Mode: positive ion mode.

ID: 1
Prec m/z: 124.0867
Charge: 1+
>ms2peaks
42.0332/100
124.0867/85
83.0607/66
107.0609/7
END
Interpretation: Composition C6H10N3+; not identified further. Estimated probability 1.00. Elutes at 10.7 min.
Fragment ions: 42.0332 C2H4N+ | 83.0607 C4H7N2+ | 107.0609 C6H7N2+ | 124.0867 C6H10N3+ precursor

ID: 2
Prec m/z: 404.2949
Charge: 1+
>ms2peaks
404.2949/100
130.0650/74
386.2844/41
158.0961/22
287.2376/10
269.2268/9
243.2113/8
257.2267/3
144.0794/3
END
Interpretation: Composition C28H38NO+; not identified further. Estimated probability 1.00. Elutes at 10.8 min.
Fragment ions: 130.0650 C9H8N+ | 158.0961 C11H12N+ | 243.2113 C18H27+ | 257.2267 C19H29+ | 269.2268 C20H29+ | 287.2376 C20H31O+ | 386.2844 C28H36N+ | 404.2949 C28H38NO+ precursor

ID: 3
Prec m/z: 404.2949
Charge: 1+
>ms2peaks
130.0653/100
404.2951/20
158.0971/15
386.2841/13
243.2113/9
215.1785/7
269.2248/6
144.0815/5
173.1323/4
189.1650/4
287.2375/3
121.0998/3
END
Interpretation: Composition C28H38NO+; not identified further. Estimated probability 1.00. Elutes at 10.8 min.
Fragment ions: 130.0653 C9H8N+ | 158.0971 C11H12N+ | 215.1785 C16H23+ | 243.2113 C18H27+ | 269.2248 C20H29+ | 386.2841 C28H36N+ | 404.2951 C28H38NO+ precursor

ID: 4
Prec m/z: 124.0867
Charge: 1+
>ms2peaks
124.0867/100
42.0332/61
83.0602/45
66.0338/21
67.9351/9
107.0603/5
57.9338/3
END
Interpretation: Composition C6H10N3+; not identified further. Estimated probability 1.00. Elutes at 10.8 min.
Fragment ions: 42.0332 C2H4N+ | 66.0338 C4H4N+ | 83.0602 C4H7N2+ | 107.0603 C6H7N2+ | 124.0867 C6H10N3+ precursor

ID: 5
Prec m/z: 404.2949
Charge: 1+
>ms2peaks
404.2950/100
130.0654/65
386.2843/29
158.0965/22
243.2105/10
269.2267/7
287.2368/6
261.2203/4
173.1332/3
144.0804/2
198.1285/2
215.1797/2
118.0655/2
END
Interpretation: Composition C28H38NO+; not identified further. Estimated probability 1.00. Elutes at 10.8 min.
Fragment ions: 130.0654 C9H8N+ | 158.0965 C11H12N+ | 243.2105 C18H27+ | 261.2203 C18H29O+ | 269.2267 C20H29+ | 287.2368 C20H31O+ | 386.2843 C28H36N+ | 404.2950 C28H38NO+ precursor

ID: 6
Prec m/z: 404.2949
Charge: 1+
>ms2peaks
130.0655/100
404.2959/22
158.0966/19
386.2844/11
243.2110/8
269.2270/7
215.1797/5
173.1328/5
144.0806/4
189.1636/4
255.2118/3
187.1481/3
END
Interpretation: Composition C28H38NO+; not identified further. Estimated probability 1.00. Elutes at 10.8 min.
Fragment ions: 130.0655 C9H8N+ | 144.0806 C10H10N+ | 158.0966 C11H12N+ | 173.1328 C13H17+ | 215.1797 C16H23+ | 243.2110 C18H27+ | 269.2270 C20H29+ | 386.2844 C28H36N+ | 404.2959 C28H38NO+ precursor

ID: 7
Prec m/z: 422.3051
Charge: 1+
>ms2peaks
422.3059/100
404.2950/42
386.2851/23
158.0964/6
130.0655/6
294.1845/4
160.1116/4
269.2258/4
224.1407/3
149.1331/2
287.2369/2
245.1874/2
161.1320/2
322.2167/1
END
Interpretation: C28H40NO2+; most likely C28H39NO2 as [M+H]+. No structure assigned. Estimated probability 0.74. Elutes at 10.8 min.
Fragment ions: 130.0655 C9H8N+ | 149.1331 C11H17+ | 158.0964 C11H12N+ | 160.1116 C11H14N+ | 269.2258 C20H29+ | 287.2369 C20H31O+ | 294.1845 C20H24NO+ | 386.2851 C28H36N+ | 404.2950 C28H38NO+ | 422.3059 C28H40NO2+ precursor

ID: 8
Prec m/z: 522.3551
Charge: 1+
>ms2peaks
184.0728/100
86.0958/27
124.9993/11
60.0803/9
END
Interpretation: lysophosphatidylcholine; LPC 18:1; C26H52NO7P; [M+H]+. Elutes at 10.8 min.
Fragment ions: 60.0803 C3H10N+ | 86.0958 C5H12N+ | 124.9993 C2H6O4P+ | 184.0728 C5H15NO4P+

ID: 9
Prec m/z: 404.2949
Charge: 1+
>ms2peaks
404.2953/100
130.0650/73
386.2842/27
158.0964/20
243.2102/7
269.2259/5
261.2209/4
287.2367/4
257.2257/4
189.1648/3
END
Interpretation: Composition C28H38NO+; not identified further. Estimated probability 1.00. Elutes at 10.8 min.
Fragment ions: 130.0650 C9H8N+ | 158.0964 C11H12N+ | 243.2102 C18H27+ | 257.2257 C19H29+ | 261.2209 C18H29O+ | 269.2259 C20H29+ | 287.2367 C20H31O+ | 386.2842 C28H36N+ | 404.2953 C28H38NO+ precursor

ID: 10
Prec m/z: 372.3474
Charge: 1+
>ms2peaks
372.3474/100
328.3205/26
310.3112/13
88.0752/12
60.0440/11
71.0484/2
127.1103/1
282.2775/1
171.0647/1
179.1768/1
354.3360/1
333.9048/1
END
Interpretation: Ion formula probably C22H46NO3+. Estimated probability 0.75. Elutes at 10.8 min.
Fragment ions: 60.0440 C2H6NO+ | 71.0484 C4H7O+ | 88.0752 C4H10NO+ | 282.2775 C18H36NO+ | 310.3112 C20H40NO+ | 328.3205 C20H42NO2+ | 354.3360 C22H44NO2+ | 372.3474 C22H46NO3+ precursor

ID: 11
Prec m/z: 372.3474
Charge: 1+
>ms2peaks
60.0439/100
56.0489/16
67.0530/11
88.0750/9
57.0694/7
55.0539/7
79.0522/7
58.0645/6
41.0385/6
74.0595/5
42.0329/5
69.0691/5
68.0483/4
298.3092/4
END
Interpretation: C22H46NO3+; most likely C22H45NO3 as [M+H]+. No structure assigned. Estimated probability 0.93. Elutes at 10.8 min.
Fragment ions: 41.0385 C3H5+ | 42.0329 C2H4N+ | 55.0539 C4H7+ | 56.0489 C3H6N+ | 57.0694 C4H9+ | 58.0645 C3H8N+ | 60.0439 C2H6NO+ | 69.0691 C5H9+ | 74.0595 C3H8NO+ | 88.0750 C4H10NO+

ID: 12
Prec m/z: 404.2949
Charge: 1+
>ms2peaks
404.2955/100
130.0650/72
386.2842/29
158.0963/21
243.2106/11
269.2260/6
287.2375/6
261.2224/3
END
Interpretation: Composition C28H38NO+; not identified further. Estimated probability 1.00. Elutes at 10.9 min.
Fragment ions: 130.0650 C9H8N+ | 158.0963 C11H12N+ | 243.2106 C18H27+ | 269.2260 C20H29+ | 287.2375 C20H31O+ | 386.2842 C28H36N+ | 404.2955 C28H38NO+ precursor

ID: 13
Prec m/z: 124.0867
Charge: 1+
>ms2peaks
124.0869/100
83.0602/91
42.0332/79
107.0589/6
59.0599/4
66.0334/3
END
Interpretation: Composition C6H10N3+; not identified further. Estimated probability 1.00. Elutes at 10.9 min.
Fragment ions: 42.0332 C2H4N+ | 59.0599 C2H7N2+ | 83.0602 C4H7N2+ | 124.0869 C6H10N3+ precursor

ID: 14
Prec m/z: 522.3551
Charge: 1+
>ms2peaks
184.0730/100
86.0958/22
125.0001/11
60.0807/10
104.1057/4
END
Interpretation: Lipid: LPC 18:1 (C26H52NO7P, [M+H]+). Elutes at 10.9 min.
Fragment ions: 60.0807 C3H10N+ | 86.0958 C5H12N+ | 125.0001 C2H6O4P+ | 184.0730 C5H15NO4P+

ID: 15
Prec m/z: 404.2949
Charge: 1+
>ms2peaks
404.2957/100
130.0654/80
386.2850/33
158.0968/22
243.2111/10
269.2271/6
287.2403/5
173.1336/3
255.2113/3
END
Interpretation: Composition C28H38NO+; not identified further. Estimated probability 1.00. Elutes at 10.9 min.
Fragment ions: 130.0654 C9H8N+ | 158.0968 C11H12N+ | 243.2111 C18H27+ | 386.2850 C28H36N+ | 404.2957 C28H38NO+ precursor

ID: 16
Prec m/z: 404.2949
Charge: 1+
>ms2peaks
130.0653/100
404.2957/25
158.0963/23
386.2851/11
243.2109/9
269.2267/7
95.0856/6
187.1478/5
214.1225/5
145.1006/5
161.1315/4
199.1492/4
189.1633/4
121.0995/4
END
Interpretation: C28H38NO+; most likely C28H37NO as [M+H]+. No structure assigned. Estimated probability 0.81. Elutes at 10.9 min.
Fragment ions: 95.0856 C7H11+ | 130.0653 C9H8N+ | 145.1006 C11H13+ | 158.0963 C11H12N+ | 161.1315 C12H17+ | 187.1478 C14H19+ | 214.1225 C14H16NO+ | 243.2109 C18H27+ | 269.2267 C20H29+ | 386.2851 C28H36N+ | 404.2957 C28H38NO+ precursor

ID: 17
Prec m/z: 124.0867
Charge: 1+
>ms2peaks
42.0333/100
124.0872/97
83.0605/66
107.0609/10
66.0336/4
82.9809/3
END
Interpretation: Composition C6H10N3+; not identified further. Estimated probability 1.00. Elutes at 10.9 min.
Fragment ions: 42.0333 C2H4N+ | 83.0605 C4H7N2+ | 107.0609 C6H7N2+ | 124.0872 C6H10N3+ precursor

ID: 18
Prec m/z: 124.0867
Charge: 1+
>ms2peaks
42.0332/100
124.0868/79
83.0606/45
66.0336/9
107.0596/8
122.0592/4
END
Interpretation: Composition C6H10N3+; not identified further. Estimated probability 1.00. Elutes at 10.9 min.
Fragment ions: 42.0332 C2H4N+ | 66.0336 C4H4N+ | 83.0606 C4H7N2+ | 107.0596 C6H7N2+ | 124.0868 C6H10N3+ precursor

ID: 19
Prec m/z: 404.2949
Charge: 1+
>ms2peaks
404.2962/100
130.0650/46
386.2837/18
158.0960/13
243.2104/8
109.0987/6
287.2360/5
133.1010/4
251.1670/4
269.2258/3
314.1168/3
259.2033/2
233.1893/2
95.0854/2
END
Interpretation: C28H38NO+; most likely C28H37NO as [M+H]+. No structure assigned. Estimated probability 0.80. Elutes at 10.9 min.
Fragment ions: 95.0854 C7H11+ | 130.0650 C9H8N+ | 133.1010 C10H13+ | 158.0960 C11H12N+ | 233.1893 C16H25O+ | 243.2104 C18H27+ | 269.2258 C20H29+ | 287.2360 C20H31O+ | 386.2837 C28H36N+ | 404.2962 C28H38NO+ precursor

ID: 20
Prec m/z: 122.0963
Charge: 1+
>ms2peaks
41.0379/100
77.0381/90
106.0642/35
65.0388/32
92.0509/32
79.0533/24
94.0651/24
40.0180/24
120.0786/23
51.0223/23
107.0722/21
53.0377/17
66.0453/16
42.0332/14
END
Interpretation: C8H12N+; most likely C8H11N as [M+H]+. No structure assigned. Likely class: Pyridines and derivatives. Estimated probability 0.97. Elutes at 11.0 min.
Fragment ions: 40.0180 C2H2N+ | 41.0379 C3H5+ | 42.0332 C2H4N+ | 51.0223 C4H3+ | 53.0377 C4H5+ | 65.0388 C5H5+ | 77.0381 C6H5+ | 79.0533 C6H7+ | 94.0651 C6H8N+ | 106.0642 C7H8N+ | 107.0722 C7H9N+•
Structure candidates for C8H11N [M+H]+, most likely first: 0.28 2,4,6-Trimethylpyridine, Cc1cc(C)nc(C)c1 | 0.06 2,3,6-trimethylpyridine, Cc1ccc(C)c(C)n1 | 0.04 2,3,5-Trimethylpyridine, Cc1cnc(C)c(C)c1 | 0.62 none of these

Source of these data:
Source: Aspergillus section Flavi
Instrument: Agilent Quadrupole Time-of-Flight LC/MS
Extract: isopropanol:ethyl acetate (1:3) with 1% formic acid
Medium: Czapek yeast agar (CYA)
Time: 7 days
Material: agar culture plugs
Study: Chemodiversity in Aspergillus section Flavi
